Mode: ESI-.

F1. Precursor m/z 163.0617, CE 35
    56.9946 11
    65.0134 12 [C3HN2-]
    66.0086 11
    81.0445 8 [C4H5N2-]
    82.0398 35 [C3H4N3-]
    95.0603 8 [C5H7N2-]
    97.0394 6 [C4H5N2O-]
    120.0433 7
    120.0557 13 [C6H6N3-]
    121.0508 100 [C5H5N4-]
    122.0349 6 [C5H4N3O-]
    136.0506 22 [C6H6N3O-]
    146.0350 6 [C7H4N3O-]
    163.0616 33 [C7H7N4O- precursor]
Annotation: Ion formula probably C7H7N4O-. This ion alone may not settle the call. Estimated probability 0.58. Elutes at 649 s.

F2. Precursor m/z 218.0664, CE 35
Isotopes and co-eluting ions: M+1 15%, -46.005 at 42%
    61.9872 20
    73.0283 37 [C3H5O2-]
    82.0285 7 [C4H4NO-]
    83.0431 8
    98.0236 19 [C4H4NO2-]
    99.0073 7 [C4H3O3-]
    100.0393 23 [C4H6NO2-]
    117.0181 62 [C4H5O4-]
    118.0498 100 [C4H8NO3-]
    132.9834 15
    162.0323 6
    200.0558 13 [C8H10NO5-]
Annotation: Composition C8H12NO6-; not identified further. Likely class: Carboxylic acids and derivatives. Estimated probability 1.00. Elutes at 678 s.

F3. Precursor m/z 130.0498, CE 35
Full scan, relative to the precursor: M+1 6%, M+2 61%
    65.0133 9
    66.0337 3 [C4H4N-]
    68.0494 7 [C4H6N-]
    71.0126 7 [C3H3O2-]
    73.0283 5 [C3H5O2-]
    82.0286 2 [C4H4NO-]
    84.0443 8 [C4H6NO-]
    86.0235 2 [C3H4NO2-]
    88.0392 5
    89.0131 5
    103.9189 2
    112.0392 4 [C5H6NO2-]
    128.0342 48
    130.0499 100 [C5H8NO3- precursor]
Annotation: [M-H]- of 4-hydroxyproline (C5H9NO3); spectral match. C1(O)CNC(C(=O)O)C1 Isomers are not excluded. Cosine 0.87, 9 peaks. Elutes at 681 s.

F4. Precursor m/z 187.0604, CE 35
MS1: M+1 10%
    59.0126 3
    69.0333 4
    71.0126 2
    81.0697 2
    95.0491 12 [C6H7O-]
    97.0283 3
    97.0647 42 [C6H9O-]
    99.0804 14 [C6H11O-]
    125.0597 100 [C7H9O2-]
    141.0547 32 [C7H9O3-]
    143.0704 67 [C7H11O3-]
    160.0509 4
    169.0498 47 [C8H9O4-]
    187.0606 56 [C8H11O5- precursor]
Annotation: Composition C8H11O5-; not identified further. Estimated probability 1.00. Elutes at 682 s.

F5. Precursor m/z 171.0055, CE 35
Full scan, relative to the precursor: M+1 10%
    65.0133 3
    78.9578 100 [O3P-]
    96.9684 7 [H2O4P-]
    144.0558 2
    171.0056 15 [C3H8O6P- precursor]
Annotation: C3H8O6P-; most likely C3H9O6P as [M-H]-. No structure assigned. Estimated probability 0.91. Elutes at 683 s.
Ranked candidates for C3H9O6P [M-H]-: Glycerol 3-phosphate, O=P(O)(O)OCC(O)CO: 0.49; Glycerol 2-phosphate, O=P(O)(O)OC(CO)CO: 0.17; 1,1-dihydroxypropan-2-yl dihydrogen phosphate, CC(OP(=O)(O)O)C(O)O: 0.05; not listed: 0.29

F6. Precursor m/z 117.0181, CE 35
    73.0283 100 [C3H5O2-]
    90.0085 8
    99.0076 9 [C4H3O3-]
    99.9246 46
    117.0182 22 [C4H5O4- precursor]
Annotation: C4H5O4-; most likely C4H6O4 as [M-H]-. No structure assigned. Estimated probability 0.99. Elutes at 686 s.
Ranked candidates for C4H6O4 [M-H]-: Succinic acid, O=C(O)CCC(=O)O: 0.38; not listed: 0.62

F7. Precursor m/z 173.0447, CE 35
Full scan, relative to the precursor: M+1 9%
    73.0282 53 [C3H5O2-]
    74.9926 15
    81.0333 7 [C5H5O-]
    83.0490 21 [C5H7O-]
    85.0282 10 [C4H5O2-]
    93.0333 100 [C6H5O-]
    99.0075 14 [C4H3O3-]
    99.0439 16 [C5H7O2-]
    111.0439 42 [C6H7O2-]
    132.9832 32
    137.0233 34 [C7H5O3-]
    154.9464 23
    155.0340 14 [C7H7O4-]
    173.0448 19 [C7H9O5- precursor]
Annotation: Composition C7H9O5-; not identified further. Estimated probability 1.00. Elutes at 700 s.

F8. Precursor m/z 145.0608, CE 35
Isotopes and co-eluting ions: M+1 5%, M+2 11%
    58.0286 8 [C2H4NO-]
    72.0079 8 [C2H2NO2-]
    74.0235 16 [C2H4NO2-]
    82.0286 7
    84.0443 32 [C4H6NO-]
    100.9248 13
    101.0597 9
    101.0709 25 [C4H9N2O-]
    109.0396 47 [C5H5N2O-]
    118.0400 58
    125.0346 15
    127.0502 100 [C5H7N2O2-]
    128.0342 48 [C5H6NO3-]
    145.0608 95 [C5H9N2O3- precursor]
Annotation: Putatively Glutamine (C5H10N2O3, [M-H]-): NC(=O)CCC(N)C(=O)O The isomer Ala-gly (CC(N)C(=O)NCC(=O)O) fits about as well. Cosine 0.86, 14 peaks. Elutes at 706 s.

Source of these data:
Acquired on: Q Exactive
Run type: standard
Method: HILIC negative mode DDA
Material: standard mix of compounds in water
Sample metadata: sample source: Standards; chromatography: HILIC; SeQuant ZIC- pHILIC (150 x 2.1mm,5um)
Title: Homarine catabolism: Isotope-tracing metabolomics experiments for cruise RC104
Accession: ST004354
